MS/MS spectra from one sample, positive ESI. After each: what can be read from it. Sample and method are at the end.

Spectrum(spectrum="S1", precursor=336.1922, z="1+", mass_to_charge=[79.0539, 84.0802, 86.0599, 86.0970, 87.0990, 103.0554, 119.0363, 120.0812, 121.0842, 124.0766, 129.1026, 130.0663, 132.1030, 136.0625, 137.0665, 143.1186, 144.0815, 144.1203, 148.0622, 149.0632, 164.1079, 166.0873, 167.0942, 171.1137, 177.1031, 178.1031, 204.1256, 205.0989, 205.1275, 209.1299, 233.1679, 249.1595, 270.1159, 279.1721, 288.1267, 318.1862], intensity=[3, 4, 3, 52, 4, 3, 6, 100, 6, 3, 4, 3, 5, 72, 5, 65, 6, 5, 32, 3, 11, 25, 4, 23, 36, 6, 66, 12, 11, 6, 2, 2, 4, 3, 2, 2], annotation=["", "", "", "C5H12N+", "", "", "", "C8H10N+", "", "", "", "", "C6H14NO2+", "C7H8N2O+•", "", "C7H15N2O+", "C10H10N+", "", "", "", "C10H14NO+", "C9H12NO2+", "", "C8H15N2O2+", "C10H13N2O+", "", "C12H16N2O+•", "", "", "C11H17N2O2+", "", "", "", "", "", ""])
Interpretation: C17H26N3O4+; most likely C17H25N3O4 as [M+H]+. No structure assigned. Confidence 0.97. Retention time: 2.7 min.
Candidates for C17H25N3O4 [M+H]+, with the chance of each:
  Gly-Leu-Phe, CC(C)CC(NC(=O)CN)C(=O)NC(Cc1ccccc1)C(=O)O, p=0.09
  Gly-Phe-Leu, CC(C)CC(NC(=O)C(Cc1ccccc1)NC(=O)CN)C(=O)O, p=0.04
  not listed, p=0.87

Spectrum(spectrum="S2", precursor=392.2190, z="1+", mass_to_charge=[84.0452, 84.0811, 86.0968, 102.0544, 110.0712, 112.0878, 116.0713, 120.0813, 129.1025, 136.0764, 143.1192, 173.1311, 175.1203, 182.0817, 183.1504, 184.1529, 185.1660, 187.1090, 201.1244, 211.1456, 212.1480, 213.1263, 213.1619, 229.1533, 233.1679, 243.1381, 277.1610, 295.1665, 296.1703, 331.6725, 332.1720, 381.2076, 381.7105, 382.2073, 390.2218, 392.2193], intensity=[4, 10, 49, 2, 5, 3, 6, 14, 12, 7, 3, 2, 3, 6, 100, 9, 24, 7, 3, 68, 8, 3, 15, 2, 2, 2, 3, 15, 3, 7, 3, 15, 8, 3, 2, 30], annotation=["", "C5H10N+", "C5H12N+", "", "C5H8N3+", "", "C5H10NO2+", "C8H10N+", "C6H13N2O+", "C8H10NO+", "", "", "", "C9H12NO3+", "C10H19N2O+", "", "C10H21N2O+", "C8H15N2O3+", "", "C11H19N2O2+", "", "", "", "", "", "", "", "C15H23N2O4+ loss of C5H7NO", "", "", "", "", "", "", "", "C20H30N3O5+ (precursor)"])
Interpretation: C20H30N3O5+; most likely C20H29N3O5 as [M+H]+. No structure assigned. Confidence 0.96. Retention time: 2.5 min.
Candidates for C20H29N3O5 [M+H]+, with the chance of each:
  Pro-Ile-Tyr, CCC(C)C(NC(=O)C1CCCN1)C(=O)NC(Cc1ccc(O)cc1)C(=O)O, p=0.07
  Pro-Leu-Tyr, CC(C)CC(NC(=O)C1CCCN1)C(=O)NC(Cc1ccc(O)cc1)C(=O)O, p=0.07
  not listed, p=0.86

Spectrum(spectrum="S3", precursor=243.0986, z="1+", mass_to_charge=[84.0467, 84.0810, 85.0844, 86.0971, 99.0920, 100.0757, 110.0728, 112.0785, 113.1069, 117.0561, 118.0631, 120.0810, 124.0796, 126.0982, 127.0509, 129.0698, 129.1019, 130.0986, 141.1016, 144.0813, 156.0798, 158.0924, 170.1582, 175.1195, 179.0889, 180.1376, 181.0971, 185.1164, 209.0927, 210.0868, 215.1435, 225.1333, 225.1598, 226.1619, 227.1439, 235.1509], intensity=[6, 37, 6, 53, 9, 11, 12, 9, 10, 9, 9, 12, 9, 6, 100, 7, 34, 6, 18, 7, 15, 6, 5, 10, 7, 6, 14, 16, 7, 8, 22, 6, 39, 8, 9, 9], annotation=["", "C5H10N+", "", "C5H12N+", "C5H11N2+", "C5H10NO+", "", "", "C6H13N2+", "", "", "C8H10N+", "", "", "C5H7N2O2+", "", "C6H13N2O+", "", "C7H13N2O+", "", "", "", "", "", "", "", "C9H13N2O2+ loss of CH2O3", "", "", "", "", "", "", "", "", ""])
Interpretation: C10H15N2O5+; most likely C10H14N2O5 as [M+H]+. No structure assigned. Confidence 0.95. Retention time: 0.9 min.
Candidates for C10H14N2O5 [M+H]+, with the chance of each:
  Thymidine, Cc1cn(C2CC(O)C(CO)O2)c(=O)[nH]c1=O, p=0.12
  not listed, p=0.88

Spectrum(spectrum="S4", precursor=359.2310, z="1+", mass_to_charge=[84.0818, 86.0967, 101.1112, 110.0725, 118.0645, 129.1027, 130.0687, 133.0621, 136.0641, 138.1308, 139.0851, 141.1037, 146.0578, 152.0759, 183.1497, 185.1663, 186.1728, 188.0711, 199.1835, 201.1242, 205.0958, 213.1635, 215.1396, 226.1269, 227.1775, 228.1768, 231.1745, 246.1485, 247.1345, 248.1295, 261.1485, 271.1476, 312.1440, 342.1870, 357.2178, 357.2508], intensity=[94, 100, 12, 16, 11, 69, 19, 27, 11, 11, 10, 21, 12, 10, 9, 55, 8, 49, 57, 11, 12, 20, 11, 8, 40, 11, 9, 19, 19, 10, 11, 8, 8, 9, 14, 12], annotation=["C5H10N+", "C5H12N+", "", "", "C8H8N+", "C6H13N2O+", "", "", "C7H8N2O+•", "", "", "", "", "", "C10H19N2O+", "C10H21N2O+", "", "C11H10NO2+", "", "C9H17N2O3+", "", "", "C10H19N2O3+", "", "", "", "", "C15H20NO2+", "", "C14H18NO3+", "C14H19N3O2+•", "", "", "", "", ""])
Interpretation: C16H31N4O5+; most likely C16H30N4O5 as [M+H]+. No structure assigned. Confidence 0.93. Retention time: 1.2 min.
Candidates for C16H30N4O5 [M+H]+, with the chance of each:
  Ile-Leu-Asn, CCC(C)C(N)C(=O)NC(CC(C)C)C(=O)NC(CC(N)=O)C(=O)O, p=0.05
  Leu-Ile-Asn, CCC(C)C(NC(=O)C(N)CC(C)C)C(=O)NC(CC(N)=O)C(=O)O, p=0.04
  Leu-Leu-Asn, CC(C)CC(N)C(=O)NC(CC(C)C)C(=O)NC(CC(N)=O)C(=O)O, p=0.04
  Ile-Ile-Asn, CCC(C)C(N)C(=O)NC(C(=O)NC(CC(N)=O)C(=O)O)C(C)CC, p=0.03
  not listed, p=0.84

Spectrum(spectrum="S5", precursor=343.2965, z="1+", mass_to_charge=[83.0897, 86.0575, 95.0849, 109.1000, 115.0547, 117.0684, 119.0925, 123.1158, 129.1004, 131.0870, 131.9349, 149.1327, 153.0525, 165.0542, 174.1404, 183.1766, 188.9697, 192.0052, 193.0808, 195.0881, 207.1753, 221.0883, 227.1395, 240.2330, 241.2363, 258.1826, 259.1877, 287.0092, 298.0277, 300.9372, 304.9926, 306.8068, 315.0437, 319.1343, 323.2017, 334.9928], intensity=[6, 7, 8, 6, 5, 5, 9, 7, 4, 6, 5, 4, 4, 4, 8, 9, 9, 6, 4, 4, 6, 6, 4, 100, 20, 7, 7, 4, 5, 5, 6, 5, 7, 4, 4, 5], annotation=["", "", "C7H11+", "", "C9H7+", "", "", "", "", "", "", "C11H17+", "", "", "", "", "", "", "", "", "", "", "", "C15H30NO+", "", "", "", "", "", "", "", "", "", "", "", ""])
Interpretation: The ion is C19H39N2O3+. Confidence 0.99. Retention time: 3.6 min.

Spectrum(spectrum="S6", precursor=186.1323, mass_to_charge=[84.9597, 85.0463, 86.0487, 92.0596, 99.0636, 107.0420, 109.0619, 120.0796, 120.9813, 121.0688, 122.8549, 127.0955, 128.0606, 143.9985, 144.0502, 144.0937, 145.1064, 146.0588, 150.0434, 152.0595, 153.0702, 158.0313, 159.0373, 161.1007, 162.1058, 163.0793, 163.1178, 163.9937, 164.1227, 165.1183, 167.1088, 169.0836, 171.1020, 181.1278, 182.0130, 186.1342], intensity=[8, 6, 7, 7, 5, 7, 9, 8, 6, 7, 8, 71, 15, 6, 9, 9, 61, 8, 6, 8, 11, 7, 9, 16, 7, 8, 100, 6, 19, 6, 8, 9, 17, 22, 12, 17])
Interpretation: Not annotated. Retention time: 3.1 min.

Spectrum(spectrum="S7", precursor=100.1124, z="1+", mass_to_charge=[79.0155, 83.0351, 83.0860, 84.0878, 89.9400, 100.1127], intensity=[1, 1, 30, 1, 1, 100], annotation=["", "", "C6H11+ loss of NH3", "", "", "C6H14N+ (precursor)"])
Interpretation: The ion is C6H14N+. Confidence 1.00. Retention time: 0.6 min.

Spectrum(spectrum="S8", precursor=341.2188, z="1+", mass_to_charge=[83.0611, 84.0435, 84.0811, 86.0969, 96.0800, 110.0710, 112.0847, 116.0711, 120.0813, 121.0852, 128.1080, 129.1035, 130.0678, 132.0817, 136.0759, 139.0882, 141.1011, 156.0790, 166.0875, 173.1304, 181.1335, 183.1487, 197.1329, 199.1818, 200.1863, 201.1259, 211.1470, 227.1770, 228.1795, 229.1569, 230.1123, 231.1194, 242.1865, 261.1975, 332.7037, 341.2153], intensity=[5, 5, 32, 100, 4, 12, 5, 59, 32, 4, 5, 31, 7, 5, 15, 4, 4, 6, 6, 9, 4, 19, 4, 49, 6, 4, 5, 29, 5, 7, 17, 5, 5, 5, 8, 14], annotation=["C4H7N2+", "", "C5H10N+", "C5H12N+", "C6H10N+", "C5H8N3+", "", "C5H10NO2+", "C8H10N+", "", "C7H14NO+", "", "", "C9H10N+", "C8H10NO+", "", "", "", "C9H12NO2+", "", "C10H17N2O+", "C10H19N2O+", "", "C11H23N2O+", "", "", "", "C12H23N2O2+", "", "", "", "", "C12H24N3O2+ loss of C4H5NO2", "", "", "C16H29N4O4+ (precursor)"])
Interpretation: The ion is C16H29N4O4+. This ion alone may not settle the call. Confidence 0.94. Retention time: 2.5 min.

Spectrum(spectrum="S9", precursor=205.0980, z="1+", mass_to_charge=[84.0795, 85.0288, 85.0829, 86.0966, 115.0536, 116.9780, 117.0573, 118.0651, 119.0636, 120.0817, 122.0210, 123.0374, 123.0578, 129.1063, 130.0663, 132.0812, 141.0491, 141.0930, 142.0684, 144.0791, 145.0914, 146.0607, 147.1139, 148.0707, 149.0730, 159.0906, 160.0711, 160.0943, 160.1156, 161.0839, 170.0739, 171.0569, 178.1013, 179.0942, 188.0722, 189.0782], intensity=[4, 2, 3, 3, 3, 2, 9, 32, 3, 15, 4, 3, 3, 6, 2, 14, 2, 3, 4, 17, 4, 31, 4, 4, 3, 13, 5, 4, 2, 3, 2, 4, 4, 3, 100, 17], annotation=["", "", "", "", "", "", "", "C8H8N+ loss of C3H5NO2", "", "C8H10N+ loss of C3H3NO2", "", "", "", "", "", "C9H10N+ loss of C2H3NO2", "", "", "", "", "", "C9H8NO+ loss of C2H5NO", "", "", "", "", "", "", "", "", "", "", "", "", "C11H10NO2+ loss of NH3", ""])
Interpretation: C11H13N2O2+; most likely C11H12N2O2 as [M+H]+. No structure assigned. Likely class: Carboxylic acids and derivatives. Confidence 0.95. Retention time: 1.1 min.
Candidates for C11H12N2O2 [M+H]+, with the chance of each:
  Tryptophan, NC(Cc1c[nH]c2ccccc12)C(=O)O, p=0.34
  2-(1H-indol-3-ylmethylamino)acetic acid, O=C(O)CNCc1c[nH]c2ccccc12, p=0.04
  not listed, p=0.62

Spectrum(spectrum="S10", precursor=245.1291, z="1+", mass_to_charge=[86.0970, 91.0539, 98.0600, 103.0540, 106.0648, 115.0552, 118.0659, 120.0813, 121.0842, 125.0706, 126.0791, 130.0656, 131.0489, 132.0800, 137.0706, 144.0795, 146.0612, 148.0744, 153.0660, 154.0747, 155.0777, 159.0913, 170.0612, 172.1141, 188.0714, 189.1404, 201.1007, 205.0964, 217.1348, 218.1392, 245.1301], intensity=[4, 1, 18, 3, 1, 1, 2, 75, 7, 1, 2, 2, 2, 2, 2, 1, 2, 1, 6, 41, 2, 5, 1, 6, 5, 1, 2, 1, 7, 1, 100], annotation=["C5H12N+", "", "C5H8NO+", "", "", "", "", "C8H10N+", "", "", "", "", "", "", "", "", "", "", "C7H9N2O2+ loss of C7H8", "C7H10N2O2+•", "", "C10H11N2+ loss of C4H6O2", "", "", "C11H10NO2+ loss of C3H7N", "", "", "", "C13H17N2O+ loss of CO", "", "C14H17N2O2+ (precursor)"])
Interpretation: The ion is C14H17N2O2+. Confidence 1.00. Retention time: 2.7 min.

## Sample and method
Organism or sample type: Eggerthella lenta
Acquired on: maXis
Preparation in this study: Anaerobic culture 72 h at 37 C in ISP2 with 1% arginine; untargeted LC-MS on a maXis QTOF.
Setting: anaerobic, 37 C
Strain: 22C
Method: maXis
Medium: ISP2 with 1% arginine
Time: 72 h
Project: UCSF E lenta cultures of 30 isolates
